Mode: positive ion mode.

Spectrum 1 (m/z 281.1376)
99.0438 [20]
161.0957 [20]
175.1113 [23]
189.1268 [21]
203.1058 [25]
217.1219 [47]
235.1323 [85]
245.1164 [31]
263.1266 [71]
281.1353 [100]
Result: C15H20O5, [M+H]+: CC1C(=O)OC2C1CCC1(C)C(=O)C(=O)C(O)C(C)C21 or an isomer (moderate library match). Could also be Artemisitene (C=C1C(=O)OC2OC3(C)CCC4C(C)CCC1C24OO3). It comes off at 4.8 min.
Peak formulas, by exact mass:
- 161.0957 C11H13O+
- 175.1113 C12H15O+
- 189.1268 C13H17O+ (loss of C2H4O4)
- 217.1219 C14H17O2+ (loss of CH2O2 + H2O)
- 235.1323 C14H19O3+ (loss of CH2O2)
- 245.1164 C15H17O3+ (loss of 2 H2O)
- 263.1266 C15H19O4+ (loss of H2O)
- 281.1353 precursor

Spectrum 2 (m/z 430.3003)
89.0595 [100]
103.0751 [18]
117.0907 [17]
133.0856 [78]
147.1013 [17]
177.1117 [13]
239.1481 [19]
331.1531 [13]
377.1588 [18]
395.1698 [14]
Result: C19H44NO9+; most likely C19H40O9 as [M+NH4]+. No structure assigned. It comes off at 4.9 min.
Peak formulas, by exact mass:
- 89.0595 C4H9O2+
- 103.0751 C5H11O2+
- 117.0907 C6H13O2+
- 147.1013 C7H15O3+
- 177.1117 C8H17O4+
- 239.1481 C10H23O6+

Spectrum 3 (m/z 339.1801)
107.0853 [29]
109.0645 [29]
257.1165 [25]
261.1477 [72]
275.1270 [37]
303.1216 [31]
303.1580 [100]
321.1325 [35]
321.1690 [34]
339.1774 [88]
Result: Unassigned. It comes off at 4.9 min.

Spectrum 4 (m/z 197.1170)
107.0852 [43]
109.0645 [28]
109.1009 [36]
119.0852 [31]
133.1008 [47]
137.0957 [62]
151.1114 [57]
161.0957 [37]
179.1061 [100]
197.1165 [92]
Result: Composition C11H17O3+; not identified further. It comes off at 4.9 min.
Peak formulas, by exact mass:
- 107.0852 C8H11+ (loss of C3H6O3)
- 109.0645 C7H9O+ (loss of C4H8O2)
- 109.1009 C8H13+ (loss of C3H4O3)
- 119.0852 C9H11+ (loss of C2H6O3)
- 137.0957 C9H13O+ (loss of C2H4O2)
- 151.1114 C10H15O+ (loss of CH2O2)
- 161.0957 C11H13O+ (loss of 2 H2O)
- 179.1061 C11H15O2+ (loss of H2O)
- 197.1165 precursor

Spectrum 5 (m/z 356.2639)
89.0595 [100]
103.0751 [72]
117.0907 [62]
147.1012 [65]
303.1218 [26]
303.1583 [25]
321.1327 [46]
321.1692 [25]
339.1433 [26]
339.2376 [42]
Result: C16H38NO7+; most likely C16H34O7 as [M+NH4]+. No structure assigned. It comes off at 5.0 min.
Peak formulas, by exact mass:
- 89.0595 C4H9O2+
- 103.0751 C5H11O2+
- 117.0907 C6H13O2+
- 147.1012 C7H15O3+
- 339.2376 C16H35O7+ (loss of NH3)

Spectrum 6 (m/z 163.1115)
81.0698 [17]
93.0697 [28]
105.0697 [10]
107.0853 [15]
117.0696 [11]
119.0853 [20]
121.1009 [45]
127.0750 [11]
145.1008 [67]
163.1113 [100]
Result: Composition C11H15O+; not identified further. It comes off at 5.1 min.
Peak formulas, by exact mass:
- 81.0698 C6H9+ (loss of C5H6O)
- 93.0697 C7H9+ (loss of C4H6O)
- 105.0697 C8H9+ (loss of C3H6O)
- 107.0853 C8H11+ (loss of C3H4O)
- 117.0696 C9H9+ (loss of C2H6O)
- 119.0853 C9H11+ (loss of C2H4O)
- 163.1113 precursor

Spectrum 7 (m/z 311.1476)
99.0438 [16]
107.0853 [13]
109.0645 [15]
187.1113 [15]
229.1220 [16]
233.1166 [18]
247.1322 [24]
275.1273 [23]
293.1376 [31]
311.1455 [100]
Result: Not annotated. It comes off at 5.1 min.

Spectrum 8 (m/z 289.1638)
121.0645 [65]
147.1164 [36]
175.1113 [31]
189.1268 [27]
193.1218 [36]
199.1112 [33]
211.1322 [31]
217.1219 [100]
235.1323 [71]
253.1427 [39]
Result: C14H25O6+; most likely C14H24O6 as [M+H]+. No structure assigned. It comes off at 5.1 min.
Chance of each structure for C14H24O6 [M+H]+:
- 0.30 3,10-dihydroxy-4,9-dimethyldodec-6-enedioic acid, CC(CC=CCC(C)C(O)CC(=O)O)C(O)CC(=O)O
- 0.70 none of these
Peak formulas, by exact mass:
- 121.0645 C8H9O+
- 147.1164 C11H15+
- 175.1113 C12H15O+
- 189.1268 C13H17O+
- 193.1218 C12H17O2+ (loss of C2H8O4)
- 199.1112 C14H15O+ (loss of H10O5)
- 211.1322 C12H19O3+ (loss of C2H6O3)
- 217.1219 C14H17O2+ (loss of H8O4)
- 235.1323 C14H19O3+ (loss of 3 H2O)
- 253.1427 C14H21O4+ (loss of 2 H2O)

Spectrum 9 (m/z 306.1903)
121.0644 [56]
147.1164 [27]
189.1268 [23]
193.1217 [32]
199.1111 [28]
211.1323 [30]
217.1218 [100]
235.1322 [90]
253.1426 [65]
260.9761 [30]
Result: C14H28NO6+; most likely C14H24O6 as [M+NH4]+. No structure assigned. It comes off at 5.1 min.
Chance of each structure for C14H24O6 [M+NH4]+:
- 0.29 3,10-dihydroxy-4,9-dimethyldodec-6-enedioic acid, CC(CC=CCC(C)C(O)CC(=O)O)C(O)CC(=O)O
- 0.71 none of these
Peak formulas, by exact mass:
- 121.0644 C8H9O+
- 147.1164 C11H15+
- 189.1268 C13H17O+
- 193.1217 C12H17O2+
- 211.1323 C12H19O3+ (loss of C2H9NO3)
- 217.1218 C14H17O2+ (loss of H11NO4)
- 235.1322 C14H19O3+ (loss of H9NO3)
- 253.1426 C14H21O4+ (loss of 2 H2O + NH3)

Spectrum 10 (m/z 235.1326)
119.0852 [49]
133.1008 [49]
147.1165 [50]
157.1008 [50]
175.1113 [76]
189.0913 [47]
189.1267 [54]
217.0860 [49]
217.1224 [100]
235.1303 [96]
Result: No confident match or formula. It comes off at 5.1 min.

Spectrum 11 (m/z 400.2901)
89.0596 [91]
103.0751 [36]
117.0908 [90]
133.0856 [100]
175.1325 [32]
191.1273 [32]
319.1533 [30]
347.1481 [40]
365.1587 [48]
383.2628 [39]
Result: C18H42NO8+; most likely C18H38O8 as [M+NH4]+. No structure assigned. Likely class: Organooxygen compounds. It comes off at 5.3 min.
Chance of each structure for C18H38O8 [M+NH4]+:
- 0.06 CC(CO)OCC(C)OCC(C)OCC(C)OCCOCCOCCO (in silico)
- 0.04 OCCCOCCCOCCCOCCCOCCOCCOCCO (in silico)
- 0.90 none of these
Peak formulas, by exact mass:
- 89.0596 C4H9O2+
- 103.0751 C5H11O2+
- 117.0908 C6H13O2+
- 175.1325 C9H19O3+
- 191.1273 C9H19O4+
- 383.2628 C18H39O8+ (loss of NH3)

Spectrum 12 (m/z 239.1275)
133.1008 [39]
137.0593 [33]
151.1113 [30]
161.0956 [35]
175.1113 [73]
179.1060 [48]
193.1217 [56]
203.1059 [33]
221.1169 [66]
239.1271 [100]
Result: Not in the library, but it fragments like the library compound (CC(C(=O)O)=C1CCC2(C)CCC(=O)C(C)C2C1=O) offset by -26.0157 = -C2H2. (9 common, 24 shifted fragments) That gives C13H18O4 ([M+H]+). The link is tentative. It comes off at 5.4 min.
Peak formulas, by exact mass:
- 151.1113 C10H15O+ (loss of C3H4O3)
- 161.0956 C11H13O+ (loss of C2H6O3)
- 175.1113 C12H15O+ (loss of CH2O2 + H2O)
- 179.1060 C11H15O2+ (loss of C2H4O2)
- 193.1217 C12H17O2+ (loss of CH2O2)
- 203.1059 C13H15O2+ (loss of 2 H2O)
- 221.1169 C13H17O3+ (loss of H2O)
- 239.1271 precursor

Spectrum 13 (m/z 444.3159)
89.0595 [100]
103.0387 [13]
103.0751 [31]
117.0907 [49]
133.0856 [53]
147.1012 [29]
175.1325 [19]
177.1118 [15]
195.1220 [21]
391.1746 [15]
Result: C20H46NO9+; most likely C20H42O9 as [M+NH4]+. No structure assigned. Likely class: Organooxygen compounds. It comes off at 5.4 min.
Peak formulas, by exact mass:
- 89.0595 C4H9O2+
- 103.0387 C4H7O3+
- 103.0751 C5H11O2+
- 117.0907 C6H13O2+
- 147.1012 C7H15O3+
- 175.1325 C9H19O3+
- 177.1118 C8H17O4+
- 195.1220 C8H19O5+

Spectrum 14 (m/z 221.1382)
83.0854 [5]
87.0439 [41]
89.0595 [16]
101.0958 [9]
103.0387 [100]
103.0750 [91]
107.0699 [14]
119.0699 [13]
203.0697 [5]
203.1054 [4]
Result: C10H21O5+; most likely C10H20O5 as [M+H]+. No structure assigned. It comes off at 5.5 min.
Chance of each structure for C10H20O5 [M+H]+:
- 0.34 2-[2-(2-butoxyethoxy)ethoxy]acetic acid, CCCCOCCOCCOCC(=O)O
- 0.66 none of these
Peak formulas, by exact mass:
- 83.0854 C6H11+
- 87.0439 C4H7O2+
- 89.0595 C4H9O2+
- 101.0958 C6H13O+
- 103.0387 C4H7O3+
- 103.0750 C5H11O2+
- 107.0699 C4H11O3+
- 119.0699 C5H11O3+

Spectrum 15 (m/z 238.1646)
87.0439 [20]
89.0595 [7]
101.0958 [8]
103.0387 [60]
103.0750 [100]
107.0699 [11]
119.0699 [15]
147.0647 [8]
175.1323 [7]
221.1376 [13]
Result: Composition C10H24NO5+; not identified further. Likely class: Carboxylic acids and derivatives. It comes off at 5.5 min.
Peak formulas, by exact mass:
- 87.0439 C4H7O2+
- 89.0595 C4H9O2+
- 101.0958 C6H13O+
- 103.0387 C4H7O3+
- 103.0750 C5H11O2+
- 107.0699 C4H11O3+
- 119.0699 C5H11O3+
- 175.1323 C9H19O3+ (loss of CH5NO2)
- 221.1376 C10H21O5+ (loss of NH3)

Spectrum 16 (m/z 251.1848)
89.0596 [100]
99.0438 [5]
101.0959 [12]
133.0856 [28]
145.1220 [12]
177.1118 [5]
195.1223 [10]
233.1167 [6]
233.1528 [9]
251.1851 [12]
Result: C12H26O5, [M+H]+: Tetraethyleneglycol monobutyl ether or an isomer (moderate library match). O(CCCC)CCOCCOCCOCCO. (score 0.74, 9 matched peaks). It comes off at 5.6 min.
Peak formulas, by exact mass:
- 89.0596 C4H9O2+
- 101.0959 C6H13O+
- 145.1220 C8H17O2+
- 177.1118 C8H17O4+ (loss of C4H10O)
- 195.1223 C8H19O5+ (loss of C4H8)
- 251.1851 precursor

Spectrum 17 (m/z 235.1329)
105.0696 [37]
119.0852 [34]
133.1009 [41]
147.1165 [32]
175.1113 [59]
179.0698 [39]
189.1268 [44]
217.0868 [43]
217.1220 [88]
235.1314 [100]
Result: Level 3: related to the [M+H-H2O]+ ion of artemisinin, CC1CCC2C(C)C(=O)OC3OC4(C)CCC1C32OO4, with -CH2O (-30.0106 Da). 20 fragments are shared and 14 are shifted. Ion formula C14H19O3+. The link is tentative. It comes off at 5.6 min.
Peak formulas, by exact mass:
- 105.0696 C8H9+
- 119.0852 C9H11+
- 147.1165 C11H15+ (loss of C3H4O3)
- 175.1113 C12H15O+ (loss of C2H4O2)
- 189.1268 C13H17O+ (loss of CH2O2)
- 217.1220 C14H17O2+ (loss of H2O)
- 235.1314 precursor

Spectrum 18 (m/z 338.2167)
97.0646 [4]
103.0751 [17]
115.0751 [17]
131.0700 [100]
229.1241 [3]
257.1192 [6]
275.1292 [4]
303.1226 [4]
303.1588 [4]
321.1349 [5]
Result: C15H32NO7+; most likely C15H28O7 as [M+NH4]+. No structure assigned. It comes off at 5.7 min.
Peak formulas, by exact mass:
- 103.0751 C5H11O2+
- 115.0751 C6H11O2+
- 131.0700 C6H11O3+

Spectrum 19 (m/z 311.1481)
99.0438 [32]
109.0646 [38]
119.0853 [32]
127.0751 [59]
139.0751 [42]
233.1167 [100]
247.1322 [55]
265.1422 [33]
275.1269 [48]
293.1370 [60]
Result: C16H23O6+; most likely C16H22O6 as [M+H]+. No structure assigned. It comes off at 5.7 min.
Peak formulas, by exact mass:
- 99.0438 C5H7O2+
- 109.0646 C7H9O+
- 119.0853 C9H11+
- 127.0751 C7H11O2+
- 139.0751 C8H11O2+
- 233.1167 C14H17O3+ (loss of C2H6O3)
- 247.1322 C15H19O3+ (loss of CH2O2 + H2O)
- 265.1422 C15H21O4+ (loss of CH2O2)
- 275.1269 C16H19O4+ (loss of 2 H2O)
- 293.1370 C16H21O5+ (loss of H2O)

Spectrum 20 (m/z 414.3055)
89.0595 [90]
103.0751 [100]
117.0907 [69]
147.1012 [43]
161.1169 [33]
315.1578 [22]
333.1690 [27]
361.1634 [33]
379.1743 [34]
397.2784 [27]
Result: C19H44NO8+; most likely C19H40O8 as [M+NH4]+. No structure assigned. It comes off at 5.7 min.
Chance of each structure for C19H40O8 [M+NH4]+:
- 0.10 OCCCOCCCOCCCOCCCOCCCOCCOCCO (in silico)
- 0.90 none of these
Peak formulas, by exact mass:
- 89.0595 C4H9O2+
- 103.0751 C5H11O2+
- 117.0907 C6H13O2+
- 147.1012 C7H15O3+
- 161.1169 C8H17O3+
- 397.2784 C19H41O8+ (loss of NH3)

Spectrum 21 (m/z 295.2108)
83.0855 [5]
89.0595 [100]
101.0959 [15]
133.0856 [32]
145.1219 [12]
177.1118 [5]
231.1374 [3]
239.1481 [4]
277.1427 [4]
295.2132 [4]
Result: Composition C14H31O6+; not identified further. It comes off at 5.8 min.
Peak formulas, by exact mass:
- 83.0855 C6H11+
- 89.0595 C4H9O2+
- 101.0959 C6H13O+
- 145.1219 C8H17O2+
- 177.1118 C8H17O4+
- 295.2132 precursor

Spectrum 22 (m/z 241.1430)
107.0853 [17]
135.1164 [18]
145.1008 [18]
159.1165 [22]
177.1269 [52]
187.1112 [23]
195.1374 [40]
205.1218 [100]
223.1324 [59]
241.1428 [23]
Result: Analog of 3-Butylidene-6,7-dihydroxy-4,5,6,7-tetrahydro-2-benzofuran-1(3H)-one (CCC=Cc1oc(O)c2c1CCC(O)C2O); mass difference +16.0313, +CH4. 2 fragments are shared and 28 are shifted. Formula C13H20O4, [M+H]+. The scaffold is a hypothesis. It comes off at 5.9 min.
Peak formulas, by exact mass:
- 107.0853 C8H11+
- 135.1164 C10H15+
- 177.1269 C12H17O+ (loss of CH2O2 + H2O)
- 195.1374 C12H19O2+ (loss of CH2O2)
- 205.1218 C13H17O2+ (loss of 2 H2O)
- 223.1324 C13H19O3+ (loss of H2O)
- 241.1428 precursor

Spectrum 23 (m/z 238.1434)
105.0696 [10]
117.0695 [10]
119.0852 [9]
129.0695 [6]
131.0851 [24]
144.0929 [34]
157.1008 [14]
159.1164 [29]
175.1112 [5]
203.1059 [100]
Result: C13H20NO3+; most likely C13H16O3 as [M+NH4]+. No structure assigned. It comes off at 5.9 min.
Peak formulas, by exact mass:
- 105.0696 C8H9+
- 117.0695 C9H9+
- 119.0852 C9H11+
- 129.0695 C10H9+
- 131.0851 C10H11+
- 144.0929 C11H12+•
- 157.1008 C12H13+ (loss of CH7NO3)
- 175.1112 C12H15O+ (loss of CH5NO2)
- 203.1059 C13H15O2+ (loss of H2O + NH3)

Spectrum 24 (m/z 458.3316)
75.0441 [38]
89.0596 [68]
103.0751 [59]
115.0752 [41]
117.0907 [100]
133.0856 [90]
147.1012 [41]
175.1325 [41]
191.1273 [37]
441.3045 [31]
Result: C21H48NO9+; most likely C21H44O9 as [M+NH4]+. No structure assigned. It comes off at 5.9 min.
Peak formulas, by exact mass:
- 75.0441 C3H7O2+
- 89.0596 C4H9O2+
- 103.0751 C5H11O2+
- 115.0752 C6H11O2+
- 117.0907 C6H13O2+
- 147.1012 C7H15O3+
- 175.1325 C9H19O3+
- 191.1273 C9H19O4+
- 441.3045 C21H45O9+ (loss of NH3)

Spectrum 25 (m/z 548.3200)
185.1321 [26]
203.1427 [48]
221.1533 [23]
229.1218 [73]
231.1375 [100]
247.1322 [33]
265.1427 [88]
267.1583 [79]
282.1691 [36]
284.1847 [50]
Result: Composition C30H46NO8+; not identified further. It comes off at 5.9 min.
Peak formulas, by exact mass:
- 185.1321 C14H17+
- 203.1427 C14H19O+
- 221.1533 C14H21O2+
- 229.1218 C15H17O2+
- 231.1375 C15H19O2+
- 247.1322 C15H19O3+
- 265.1427 C15H21O4+
- 267.1583 C15H23O4+
- 282.1691 C15H24NO4+
- 284.1847 C15H26NO4+

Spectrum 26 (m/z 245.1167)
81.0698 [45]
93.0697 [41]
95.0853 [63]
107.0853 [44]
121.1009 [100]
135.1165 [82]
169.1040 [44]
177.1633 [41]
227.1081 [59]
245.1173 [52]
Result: Composition C15H17O3+; not identified further. It comes off at 6.0 min.
Peak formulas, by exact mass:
- 81.0698 C6H9+
- 93.0697 C7H9+
- 95.0853 C7H11+
- 107.0853 C8H11+
- 245.1173 precursor

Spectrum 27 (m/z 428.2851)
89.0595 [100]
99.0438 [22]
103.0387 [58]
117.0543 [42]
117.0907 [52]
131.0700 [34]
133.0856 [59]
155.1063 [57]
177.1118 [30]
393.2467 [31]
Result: C19H42NO9+; most likely C19H38O9 as [M+NH4]+. No structure assigned. It comes off at 6.0 min.
Peak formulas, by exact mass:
- 89.0595 C4H9O2+
- 99.0438 C5H7O2+
- 103.0387 C4H7O3+
- 117.0543 C5H9O3+
- 117.0907 C6H13O2+
- 131.0700 C6H11O3+
- 155.1063 C9H15O2+
- 177.1118 C8H17O4+
- 393.2467 C19H37O8+ (loss of H2O + NH3)

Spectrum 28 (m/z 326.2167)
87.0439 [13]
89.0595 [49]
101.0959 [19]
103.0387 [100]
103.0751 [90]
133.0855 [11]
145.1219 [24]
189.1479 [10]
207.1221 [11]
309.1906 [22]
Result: C14H32NO7+; most likely C14H28O7 as [M+NH4]+. No structure assigned. It comes off at 6.0 min.
Chance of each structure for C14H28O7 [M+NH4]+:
- 0.46 2-[2-[2-[2-(2-butoxyethoxy)ethoxy]ethoxy]ethoxy]acetic acid, CCCCOCCOCCOCCOCCOCC(=O)O
- 0.54 none of these
Peak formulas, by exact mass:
- 87.0439 C4H7O2+
- 89.0595 C4H9O2+
- 101.0959 C6H13O+
- 103.0387 C4H7O3+
- 103.0751 C5H11O2+
- 145.1219 C8H17O2+
- 189.1479 C10H21O3+
- 207.1221 C9H19O5+
- 309.1906 C14H29O7+ (loss of NH3)

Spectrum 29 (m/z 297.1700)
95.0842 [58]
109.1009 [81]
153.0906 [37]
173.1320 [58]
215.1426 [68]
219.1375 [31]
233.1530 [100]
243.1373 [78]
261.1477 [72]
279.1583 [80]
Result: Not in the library, but it fragments like Artemisitene (C=C1C(=O)OC2OC3(C)CCC4C(C)CCC1C24OO3) offset by +16.0313 = +CH4. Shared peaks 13, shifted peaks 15. So [M+H]+ of C16H24O5. The formula is firmer than the structure. It comes off at 6.0 min.
Peak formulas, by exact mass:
- 109.1009 C8H13+
- 173.1320 C13H17+
- 215.1426 C15H19O+ (loss of CH6O4)
- 219.1375 C14H19O2+ (loss of C2H6O3)
- 233.1530 C15H21O2+ (loss of CH2O2 + H2O)
- 243.1373 C16H19O2+ (loss of 3 H2O)
- 261.1477 C16H21O3+ (loss of 2 H2O)
- 279.1583 C16H23O4+ (loss of H2O)

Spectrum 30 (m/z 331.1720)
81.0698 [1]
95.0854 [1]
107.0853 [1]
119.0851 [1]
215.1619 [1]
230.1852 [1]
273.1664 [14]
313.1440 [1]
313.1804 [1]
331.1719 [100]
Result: C14H28NaO7+; most likely C14H28O7 as [M+Na]+. No structure assigned. This ion alone may not settle the call. It comes off at 6.0 min.
Peak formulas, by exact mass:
- 81.0698 C6H9+
- 95.0854 C7H11+
- 107.0853 C8H11+
- 119.0851 C9H11+
- 273.1664 C12H26NaO5+ (loss of C2H2O2)
- 331.1719 precursor
